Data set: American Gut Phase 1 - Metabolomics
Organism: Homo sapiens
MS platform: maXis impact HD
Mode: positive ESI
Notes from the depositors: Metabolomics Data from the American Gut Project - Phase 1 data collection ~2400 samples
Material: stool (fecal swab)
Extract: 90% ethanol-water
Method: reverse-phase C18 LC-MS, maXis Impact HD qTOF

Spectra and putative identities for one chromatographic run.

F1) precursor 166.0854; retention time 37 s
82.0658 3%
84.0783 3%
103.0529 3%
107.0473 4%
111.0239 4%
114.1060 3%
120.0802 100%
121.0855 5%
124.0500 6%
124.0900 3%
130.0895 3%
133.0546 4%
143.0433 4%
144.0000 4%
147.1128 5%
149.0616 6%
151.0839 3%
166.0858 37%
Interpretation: Ion formula C9H12NO2+; adduct and structure open. Confidence 1.00.
Possible structures (probability): Cinnamic acid, O=C(O)C=Cc1ccccc1 as [M+NH4]+ (30%); Phenylalanine, NC(Cc1ccccc1)C(=O)O as [M+H]+ (12%); other (58%)
Peaks: 120.0802 C8H10N+ (CH2O2 lost); 166.0858 precursor

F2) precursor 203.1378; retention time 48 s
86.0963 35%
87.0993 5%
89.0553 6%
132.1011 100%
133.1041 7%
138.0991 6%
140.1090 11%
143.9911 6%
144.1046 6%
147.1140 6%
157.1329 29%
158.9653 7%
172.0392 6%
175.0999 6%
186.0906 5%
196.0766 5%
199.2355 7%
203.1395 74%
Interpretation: Likely formula C9H18N2O3 ([M+H]+, ion C9H19N2O3+). Likely class: Carboxylic acids and derivatives. Confidence 1.00.
Possible structures for C9H18N2O3 [M+H]+ (probability): Ala-Leu, CC(C)CC(NC(=O)C(C)N)C(=O)O (35%); Ala-Ile, CCC(C)C(NC(=O)C(C)N)C(=O)O (24%); H-Beta-Ala-Leu-OH, CC(C)CC(NC(=O)CCN)C(=O)O (6%); 2-(3-aminopropanoylamino)-3-methylpentanoic acid, CCC(C)C(NC(=O)CCN)C(=O)O (3%); other (32%)
Peaks: 86.0963 C5H12N+ (C4H7NO3 lost); 132.1011 C6H14NO2+ (C3H5NO lost); 157.1329 C8H17N2O+ (CH2O2 lost); 203.1395 precursor

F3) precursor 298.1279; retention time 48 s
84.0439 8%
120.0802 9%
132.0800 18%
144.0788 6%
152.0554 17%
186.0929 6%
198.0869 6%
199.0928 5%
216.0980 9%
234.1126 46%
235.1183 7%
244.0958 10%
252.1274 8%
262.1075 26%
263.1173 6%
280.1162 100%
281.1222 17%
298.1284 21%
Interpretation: Likely formula C14H19NO6 ([M+H]+, ion C14H20NO6+). Likely class: Carboxylic acids and derivatives. Confidence 0.94.
Possible structures for C14H19NO6 [M+H]+ (probability): O=C(O)C(Cc1ccccc1)NCC1(O)OCC(O)C1O (22%); O=C(O)C(Cc1ccccc1)NCC(=O)C(O)C(O)CO (10%); other (68%)
Peaks: 84.0439 C4H6NO+; 120.0802 C8H10N+ (C6H10O6 lost); 132.0800 C9H10N+ (C5H10O6 lost); 152.0554 C4H10NO5+ (C10H10O lost); 234.1126 C13H16NO3+ (CH2O2 + H2O lost); 244.0958 C14H14NO3+ (3 H2O lost); 262.1075 C14H16NO4+ (2 H2O lost); 280.1162 C14H18NO5+ (H2O lost); 298.1284 precursor

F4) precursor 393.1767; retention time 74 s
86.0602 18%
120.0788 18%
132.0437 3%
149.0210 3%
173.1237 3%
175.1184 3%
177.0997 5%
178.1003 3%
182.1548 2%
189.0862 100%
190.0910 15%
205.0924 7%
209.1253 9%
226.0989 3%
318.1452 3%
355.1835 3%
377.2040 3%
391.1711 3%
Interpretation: Likely formula C18H24N4O6 ([M+H]+, ion C18H25N4O6+). Likely class: Carboxylic acids and derivatives. Confidence 0.94.
Possible structures for C18H24N4O6 [M+H]+ (probability): NC(Cc1ccccc1)C(=O)NCC(=O)N1CC(O)CC1C(=O)NCC(=O)O (in silico) (19%); NCC(=O)NC(Cc1ccccc1)C(=O)N1CC(O)CC1C(=O)NCC(=O)O (in silico) (3%); other (78%)
Peaks: 86.0602 C4H8NO+; 189.0862 C7H13N2O4+; 205.0924 C6H13N4O4+ (C12H12O2 lost)

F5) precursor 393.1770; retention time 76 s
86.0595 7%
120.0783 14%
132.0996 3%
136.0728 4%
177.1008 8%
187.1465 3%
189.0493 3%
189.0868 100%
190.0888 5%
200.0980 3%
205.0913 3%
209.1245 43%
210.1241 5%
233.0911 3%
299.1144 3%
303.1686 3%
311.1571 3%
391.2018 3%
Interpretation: Likely formula C18H24N4O6 ([M+H]+, ion C18H25N4O6+). Likely class: Carboxylic acids and derivatives. Confidence 0.94.
Possible structures for C18H24N4O6 [M+H]+ (probability): NCC(=O)NC(Cc1ccccc1)C(=O)N1CC(O)CC1C(=O)NCC(=O)O (in silico) (17%); other (83%)
Peaks: 86.0595 C4H8NO+; 177.1008 C10H13N2O+; 189.0868 C7H13N2O4+; 209.1245 C6H17N4O4+ (C12H8O2 lost); 210.1241 C10H16N3O2+ (C8H9NO4 lost)

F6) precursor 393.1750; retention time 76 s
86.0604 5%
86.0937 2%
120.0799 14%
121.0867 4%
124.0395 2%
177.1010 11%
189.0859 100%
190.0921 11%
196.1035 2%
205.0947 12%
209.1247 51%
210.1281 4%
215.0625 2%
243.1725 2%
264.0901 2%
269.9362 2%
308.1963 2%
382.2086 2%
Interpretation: Likely formula C18H24N4O6 ([M+H]+, ion C18H25N4O6+). Likely class: Carboxylic acids and derivatives. Confidence 0.95.
Possible structures for C18H24N4O6 [M+H]+ (probability): NCC(=O)NC(Cc1ccccc1)C(=O)N1CC(O)CC1C(=O)NCC(=O)O (in silico) (17%); other (83%)
Peaks: 86.0604 C4H8NO+; 120.0799 C8H10N+; 177.1010 C10H13N2O+; 189.0859 C7H13N2O4+; 209.1247 C6H17N4O4+ (C12H8O2 lost)

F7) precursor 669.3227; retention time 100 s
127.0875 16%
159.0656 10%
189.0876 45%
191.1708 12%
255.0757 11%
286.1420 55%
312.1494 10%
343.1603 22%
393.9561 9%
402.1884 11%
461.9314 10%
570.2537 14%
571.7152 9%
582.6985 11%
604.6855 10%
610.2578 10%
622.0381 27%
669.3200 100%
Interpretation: Unassigned.

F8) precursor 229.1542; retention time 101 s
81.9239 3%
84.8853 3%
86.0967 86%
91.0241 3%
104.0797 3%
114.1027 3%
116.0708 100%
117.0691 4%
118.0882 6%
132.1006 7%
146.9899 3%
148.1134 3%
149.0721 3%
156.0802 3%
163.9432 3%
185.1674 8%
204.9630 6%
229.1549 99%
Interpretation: Likely formula C11H20N2O3 ([M+H]+, ion C11H21N2O3+). Likely class: Carboxylic acids and derivatives. Confidence 0.92.
Possible structures for C11H20N2O3 [M+H]+ (probability): H-Ile-Pro-OH, CCC(C)C(N)C(=O)N1CCCC1C(=O)O (16%); Leucylproline, CC(C)CC(N)C(=O)N1CCCC1C(=O)O (8%); other (76%)
Peaks: 86.0967 C5H12N+ (C6H9NO3 lost); 116.0708 C5H10NO2+ (C6H11NO lost); 117.0691 C9H9+ (C2H12N2O3 lost); 132.1006 C6H14NO2+ (C5H7NO lost); 229.1549 precursor

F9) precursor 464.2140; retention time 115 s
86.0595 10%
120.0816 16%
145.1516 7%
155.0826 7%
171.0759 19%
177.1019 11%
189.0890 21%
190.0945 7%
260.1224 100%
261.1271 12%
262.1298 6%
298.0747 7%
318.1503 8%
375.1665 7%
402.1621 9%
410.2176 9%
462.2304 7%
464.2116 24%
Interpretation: No confident match or formula.

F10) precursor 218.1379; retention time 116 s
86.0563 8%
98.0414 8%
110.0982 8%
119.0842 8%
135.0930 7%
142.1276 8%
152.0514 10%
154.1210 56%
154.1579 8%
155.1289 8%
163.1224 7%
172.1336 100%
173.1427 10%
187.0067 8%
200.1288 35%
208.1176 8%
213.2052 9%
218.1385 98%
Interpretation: Ion formula C10H20NO4+; adduct and structure open. Likely class: Carboxylic acids and derivatives. Confidence 1.00.
Peaks: 119.0842 C9H11+ (CH9NO4 lost); 172.1336 C9H18NO2+ (CH2O2 lost); 200.1288 C10H18NO3+ (H2O lost); 218.1385 precursor

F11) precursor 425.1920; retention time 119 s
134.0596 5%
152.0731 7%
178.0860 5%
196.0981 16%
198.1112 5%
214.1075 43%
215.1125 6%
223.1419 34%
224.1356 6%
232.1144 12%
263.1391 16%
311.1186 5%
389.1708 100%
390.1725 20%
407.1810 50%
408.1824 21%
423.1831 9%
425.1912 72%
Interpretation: Likely formula C20H28N2O8 ([M+H]+, ion C20H29N2O8+). Likely class: Carboxylic acids and derivatives. Confidence 0.92.
Possible structures for C20H28N2O8 [M+H]+ (probability): O=C(O)C(Cc1ccccc1)NC(=O)C1CCCN1CC(=O)C(O)C(O)C(O)CO (in silico) (18%); O=C(O)C(Cc1ccccc1)NC(=O)C1CCCN1CC1(O)OC(CO)C(O)C1O (in silico) (6%); other (76%)
Peaks: 134.0596 C8H8NO+; 178.0860 C10H12NO2+; 196.0981 C13H12N2+•; 198.1112 C10H16NO3+; 214.1075 C10H16NO4+; 223.1419 C12H19N2O2+; 263.1391 C14H19N2O3+ (C6H10O5 lost); 389.1708 C20H25N2O6+ (2 H2O lost); 407.1810 C20H27N2O7+ (H2O lost); 425.1912 precursor

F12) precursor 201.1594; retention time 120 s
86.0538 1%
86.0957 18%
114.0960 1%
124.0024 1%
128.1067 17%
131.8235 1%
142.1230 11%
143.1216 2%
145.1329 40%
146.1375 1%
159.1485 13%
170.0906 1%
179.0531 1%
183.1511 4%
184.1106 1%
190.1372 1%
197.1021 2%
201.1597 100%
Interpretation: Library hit: CCC(=O)NCCCCCNC(C)=O; C10H20N2O2; [M+H]+.
Peaks: 86.0957 C5H12N+ (C5H9NO2 lost); 128.1067 C7H14NO+ (C3H7NO lost); 142.1230 C8H16NO+ (piece *CCCCCNC(=O)CC); 145.1329 C7H17N2O+ (piece *NCCCCCNC(C)=O); 159.1485 C8H19N2O+ (C2H2O lost); 201.1597 precursor

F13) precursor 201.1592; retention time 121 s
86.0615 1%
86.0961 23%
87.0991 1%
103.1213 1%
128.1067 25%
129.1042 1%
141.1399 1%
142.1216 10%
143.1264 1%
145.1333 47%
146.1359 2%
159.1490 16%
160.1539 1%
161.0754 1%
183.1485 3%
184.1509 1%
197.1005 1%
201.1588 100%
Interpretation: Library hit: CCC(=O)NCCCCCNC(C)=O; C10H20N2O2; [M+H]+.
Peaks: 86.0961 C5H12N+ (C5H9NO2 lost); 128.1067 C7H14NO+ (C3H7NO lost); 142.1216 C8H16NO+ (piece *CCCCCNC(=O)CC); 145.1333 C7H17N2O+ (piece *NCCCCCNC(C)=O); 159.1490 C8H19N2O+ (C2H2O lost); 183.1485 C10H19N2O+ (H2O lost); 201.1588 precursor

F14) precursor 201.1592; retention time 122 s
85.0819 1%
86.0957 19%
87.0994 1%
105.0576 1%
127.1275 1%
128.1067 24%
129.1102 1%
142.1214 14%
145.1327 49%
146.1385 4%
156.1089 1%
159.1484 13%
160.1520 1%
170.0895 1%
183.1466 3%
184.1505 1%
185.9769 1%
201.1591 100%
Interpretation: [M+H]+ of C10H20N2O2; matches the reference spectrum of CCC(=O)NCCCCCNC(C)=O.
Peaks: 86.0957 C5H12N+ (C5H9NO2 lost); 128.1067 C7H14NO+ (C3H7NO lost); 142.1214 C8H16NO+ (piece *CCCCCNC(=O)CC); 145.1327 C7H17N2O+ (piece *NCCCCCNC(C)=O); 159.1484 C8H19N2O+ (C2H2O lost); 201.1591 precursor

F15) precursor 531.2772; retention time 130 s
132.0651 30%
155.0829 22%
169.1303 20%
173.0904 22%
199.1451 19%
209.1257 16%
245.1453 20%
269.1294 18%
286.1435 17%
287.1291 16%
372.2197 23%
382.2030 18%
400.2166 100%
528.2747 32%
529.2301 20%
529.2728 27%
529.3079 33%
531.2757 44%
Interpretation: No annotation.

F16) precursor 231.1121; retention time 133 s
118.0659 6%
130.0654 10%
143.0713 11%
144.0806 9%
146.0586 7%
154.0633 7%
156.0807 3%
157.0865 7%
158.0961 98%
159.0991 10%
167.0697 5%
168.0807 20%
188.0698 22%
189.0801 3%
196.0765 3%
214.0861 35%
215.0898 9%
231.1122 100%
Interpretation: Level 3: C13H14N2O2 | [M+H]+ | Tetrahydroharman-3-carboxylic acid or isomer | CC1NC(C(=O)O)Cc2c1[nH]c1ccccc21. Belongs to Alkaloids and derivatives > Harmala alkaloids.
Peaks: 130.0654 C9H8N+ (C4H7NO2 lost); 144.0806 C10H10N+ (C3H5NO2 lost); 146.0586 C9H8NO+ (C4H7NO lost); 156.0807 C11H10N+ (C2H5NO2 lost); 158.0961 C11H12N+ (C2H3NO2 lost); 168.0807 C12H10N+ (CH5NO2 lost); 188.0698 C11H10NO2+ (C2H5N lost); 196.0765 C13H10NO+ (H2O + NH3 lost); 214.0861 C13H12NO2+ (NH3 lost); 231.1122 precursor

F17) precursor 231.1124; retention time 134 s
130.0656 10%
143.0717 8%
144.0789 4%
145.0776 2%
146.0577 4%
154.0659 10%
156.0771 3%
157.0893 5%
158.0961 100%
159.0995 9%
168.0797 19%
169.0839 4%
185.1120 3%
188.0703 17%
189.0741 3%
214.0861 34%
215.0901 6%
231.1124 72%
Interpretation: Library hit: Tetrahydroharman-3-carboxylic acid; C13H14N2O2; [M+H]+; CC1NC(C(=O)O)Cc2c1[nH]c1ccccc21. Compound class: Harmala alkaloids.
Peaks: 130.0656 C9H8N+ indolylmethyl (quinolinium); 158.0961 C11H12N+ (C2H3NO2 lost); 168.0797 C12H10N+ (CH5NO2 lost); 188.0703 C11H10NO2+ (C2H5N lost); 214.0861 C13H12NO2+ (NH3 lost); 231.1124 precursor

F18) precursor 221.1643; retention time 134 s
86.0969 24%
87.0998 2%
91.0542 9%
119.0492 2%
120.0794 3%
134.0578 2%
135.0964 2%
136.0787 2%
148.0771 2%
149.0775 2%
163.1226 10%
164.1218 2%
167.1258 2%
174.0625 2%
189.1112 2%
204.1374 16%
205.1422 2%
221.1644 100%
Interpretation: Likely formula C13H20N2O ([M+H]+, ion C13H21N2O+). Likely class: Benzene and substituted derivatives. Confidence 0.91.
Possible structures for C13H20N2O [M+H]+ (probability): N-(5-aminopentyl)-2-phenylacetamide, NCCCCCNC(=O)Cc1ccccc1 (in silico) (23%); other (77%)
Peaks: 86.0969 C5H12N+ (C8H9NO lost); 91.0542 C7H7+ (C6H14N2O lost); 119.0492 C8H7O+ (C5H14N2 lost); 120.0794 C8H10N+ (C5H11NO lost); 163.1226 C10H15N2+ (C3H6O lost); 204.1374 C13H18NO+ (NH3 lost); 221.1644 precursor

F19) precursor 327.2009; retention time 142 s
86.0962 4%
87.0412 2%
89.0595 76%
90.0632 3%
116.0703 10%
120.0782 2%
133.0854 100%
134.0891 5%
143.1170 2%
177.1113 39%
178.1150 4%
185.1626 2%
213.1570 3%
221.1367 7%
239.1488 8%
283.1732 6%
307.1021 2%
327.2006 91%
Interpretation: C14H30O8, seen as [M+H]+; assigned to heptaethylene glycol, OCCOCCOCCOCCOCCOCCOCCO. Likely class: Organooxygen compounds. Confidence 0.96.
Possible structures for C14H30O8 [M+H]+ (probability): heptaethylene glycol, OCCOCCOCCOCCOCCOCCOCCO (96%); other (4%)
Peaks: 89.0595 C4H9O2+ (piece *CCOCCO); 133.0854 C6H13O3+ (piece *CCOCCOCCO); 177.1113 C8H17O4+ (piece *CCOCCOCCOCCO); 221.1367 C10H21O5+ (piece *CCOCCOCCOCCOCCO); 239.1488 C10H23O6+ (piece *OCCOCCOCCOCCOCCO); 283.1732 C12H27O7+ (C2H4O lost); 327.2006 precursor

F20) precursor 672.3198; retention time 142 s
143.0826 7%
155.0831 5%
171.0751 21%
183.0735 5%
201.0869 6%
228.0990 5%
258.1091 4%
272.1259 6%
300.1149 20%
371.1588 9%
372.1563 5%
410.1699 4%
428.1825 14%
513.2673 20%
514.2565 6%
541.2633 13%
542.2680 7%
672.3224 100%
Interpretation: Unassigned.

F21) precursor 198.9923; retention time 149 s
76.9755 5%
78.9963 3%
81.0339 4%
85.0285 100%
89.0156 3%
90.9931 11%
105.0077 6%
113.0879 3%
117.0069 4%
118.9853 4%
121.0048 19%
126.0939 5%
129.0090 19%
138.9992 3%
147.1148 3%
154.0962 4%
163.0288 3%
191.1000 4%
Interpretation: Ion formula C6H9Cl2O3+; adduct and structure open. Possibly formed in the source. Confidence 0.93.
Peaks: 81.0339 C5H5O+ (CH4Cl2O2 lost); 85.0285 C4H5O2+ (C2H4Cl2O lost); 90.9931 C3H4ClO+ (C3H5ClO2 lost); 121.0048 C4H6ClO2+ (C2H3ClO lost); 129.0090 C6H6ClO+ (H3ClO2 lost)

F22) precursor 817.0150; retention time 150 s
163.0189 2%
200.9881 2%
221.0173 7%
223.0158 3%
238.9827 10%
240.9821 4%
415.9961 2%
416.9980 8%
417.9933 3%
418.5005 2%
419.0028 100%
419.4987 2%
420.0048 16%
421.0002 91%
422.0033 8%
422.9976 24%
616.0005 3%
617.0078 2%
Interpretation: Unassigned.

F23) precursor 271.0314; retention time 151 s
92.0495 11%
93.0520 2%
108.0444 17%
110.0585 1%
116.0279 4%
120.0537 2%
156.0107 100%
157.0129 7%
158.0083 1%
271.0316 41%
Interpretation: C9H10N4O2S2, seen as [M+H]+. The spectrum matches sulfamethizole, Cc1nnc(NS(=O)(=O)c2ccc(N)cc2)s1 (MSI level 2). (Benzenoids > Benzene and substituted derivatives).
Peaks: 92.0495 C6H6N+ (piece *c1ccc(N)cc1); 108.0444 C6H6NO+ (C3H5N3OS2 lost); 116.0279 C3H6N3S+ (C6H5NO2S lost); 156.0107 C6H6NO2S+ (piece *S(=O)(=O)c1ccc(N)cc1); 158.0083 C6H8NS2+ (C3H3N3O2 lost); 271.0316 precursor

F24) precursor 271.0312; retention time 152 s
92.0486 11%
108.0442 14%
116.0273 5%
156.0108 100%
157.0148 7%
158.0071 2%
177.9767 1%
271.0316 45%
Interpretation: Level 2: sulfamethizole | C9H10N4O2S2 | [M+H]+ | c1(N)ccc(S(=O)(=O)Nc2nnc(C)s2)cc1. Belongs to Benzene and substituted derivatives.
Peaks: 92.0486 C6H6N+ (piece *c1ccc(N)cc1); 108.0442 C6H6NO+ (C3H5N3OS2 lost); 116.0273 C3H6N3S+ (C6H5NO2S lost); 156.0108 C6H6NO2S+ (piece *S(=O)(=O)c1ccc(N)cc1); 271.0316 precursor

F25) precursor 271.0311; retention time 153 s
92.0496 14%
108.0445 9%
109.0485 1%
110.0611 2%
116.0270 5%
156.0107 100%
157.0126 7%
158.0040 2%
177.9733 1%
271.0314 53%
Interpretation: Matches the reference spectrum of sulfamethizole. Formula C9H10N4O2S2, ion [M+H]+, structure Cc1nnc(NS(=O)(=O)c2ccc(N)cc2)s1. (Benzenoids > Benzene and substituted derivatives).
Peaks: 92.0496 C6H6N+ (piece *c1ccc(N)cc1); 108.0445 C6H6NO+ (C3H5N3OS2 lost); 116.0270 C3H6N3S+ (C6H5NO2S lost); 156.0107 C6H6NO2S+ (piece *S(=O)(=O)c1ccc(N)cc1); 271.0314 precursor

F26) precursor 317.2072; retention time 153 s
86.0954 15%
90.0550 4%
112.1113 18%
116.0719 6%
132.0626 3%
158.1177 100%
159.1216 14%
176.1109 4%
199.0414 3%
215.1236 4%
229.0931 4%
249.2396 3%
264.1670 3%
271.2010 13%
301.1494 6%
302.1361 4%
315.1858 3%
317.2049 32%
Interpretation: Likely formula C15H28N2O5 ([M+H]+, ion C15H29N2O5+). Likely class: Carboxylic acids and derivatives. Confidence 0.92.
Possible structures for C15H28N2O5 [M+H]+ (probability): CC(C)CC(NC(=O)C(C)NC(CC(C)C)C(=O)O)C(=O)O (in silico) (9%); CCC(C)C(NC(=O)C(C)NC(CC(C)C)C(=O)O)C(=O)O (in silico) (4%); other (87%)
Peaks: 86.0954 C5H12N+; 90.0550 C3H8NO2+; 112.1113 C7H14N+; 158.1177 C8H16NO2+ (C7H13NO3 lost); 271.2010 C14H27N2O3+ (CH2O2 lost); 317.2049 precursor

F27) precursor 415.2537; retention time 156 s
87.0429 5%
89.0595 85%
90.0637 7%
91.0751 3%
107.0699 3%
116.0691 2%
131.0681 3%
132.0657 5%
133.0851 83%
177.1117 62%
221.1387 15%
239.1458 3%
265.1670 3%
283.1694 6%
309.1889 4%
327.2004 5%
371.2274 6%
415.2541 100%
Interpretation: [M+H]+ of Nonaethylene glycol (C18H38O10); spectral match. OCCOCCOCCOCCOCCOCCOCCOCCOCCO. Belongs to Organooxygen compounds.
Peaks: 87.0429 C4H7O2+; 89.0595 C4H9O2+ (piece *CCOCCO); 91.0751 C4H11O2+ (piece *CCOCCO); 107.0699 C4H11O3+ (piece *OCCOCCO); 133.0851 C6H13O3+ (piece *CCOCCOCCO); 177.1117 C8H17O4+ (piece *CCOCCOCCOCCO); 221.1387 C10H21O5+ (piece *CCOCCOCCOCCOCCO); 309.1889 C14H29O7+ (piece *CCOCCOCCOCCOCCOCCOCCO); 327.2004 C14H31O8+ (piece *OCCOCCOCCOCCOCCOCCOCCO); 371.2274 C16H35O9+ (C2H4O lost); 415.2541 precursor

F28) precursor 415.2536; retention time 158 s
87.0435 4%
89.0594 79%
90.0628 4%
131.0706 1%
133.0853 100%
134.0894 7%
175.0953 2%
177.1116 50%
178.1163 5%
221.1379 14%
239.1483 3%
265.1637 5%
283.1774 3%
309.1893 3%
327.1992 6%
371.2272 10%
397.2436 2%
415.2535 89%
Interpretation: Level 2: Nonaethylene glycol | C18H38O10 | [M+H]+ | OCCOCCOCCOCCOCCOCCOCCOCCOCCO. Belongs to Organooxygen compounds.
Peaks: 87.0435 C4H7O2+; 89.0594 C4H9O2+ (piece *CCOCCO); 131.0706 C6H11O3+; 133.0853 C6H13O3+ (piece *CCOCCOCCO); 175.0953 C8H15O4+; 177.1116 C8H17O4+ (piece *CCOCCOCCOCCO); 221.1379 C10H21O5+ (piece *CCOCCOCCOCCOCCO); 239.1483 C10H23O6+ (piece *OCCOCCOCCOCCOCCO); 265.1637 C12H25O6+ (piece *CCOCCOCCOCCOCCOCCO); 309.1893 C14H29O7+ (piece *CCOCCOCCOCCOCCOCCOCCO); 327.1992 C14H31O8+ (piece *OCCOCCOCCOCCOCCOCCOCCO); 371.2272 C16H35O9+ (C2H4O lost); 397.2436 C18H37O9+ (H2O lost); 415.2535 precursor

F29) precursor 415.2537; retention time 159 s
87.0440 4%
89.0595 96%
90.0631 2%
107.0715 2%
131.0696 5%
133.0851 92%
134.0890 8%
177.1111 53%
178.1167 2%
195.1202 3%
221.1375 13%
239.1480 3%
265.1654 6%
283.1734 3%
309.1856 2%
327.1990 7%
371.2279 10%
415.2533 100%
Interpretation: Level 2: Nonaethylene glycol | C18H38O10 | [M+H]+ | OCCOCCOCCOCCOCCOCCOCCOCCOCCO. Belongs to Organooxygen compounds.
Peaks: 87.0440 C4H7O2+; 89.0595 C4H9O2+ (piece *CCOCCO); 131.0696 C6H11O3+; 133.0851 C6H13O3+ (piece *CCOCCOCCO); 177.1111 C8H17O4+ (piece *CCOCCOCCOCCO); 221.1375 C10H21O5+ (piece *CCOCCOCCOCCOCCO); 239.1480 C10H23O6+ (piece *OCCOCCOCCOCCOCCO); 265.1654 C12H25O6+ (piece *CCOCCOCCOCCOCCOCCO); 283.1734 C12H27O7+ (piece *OCCOCCOCCOCCOCCOCCO); 327.1990 C14H31O8+ (piece *OCCOCCOCCOCCOCCOCCOCCO); 371.2279 C16H35O9+ (C2H4O lost); 415.2533 precursor
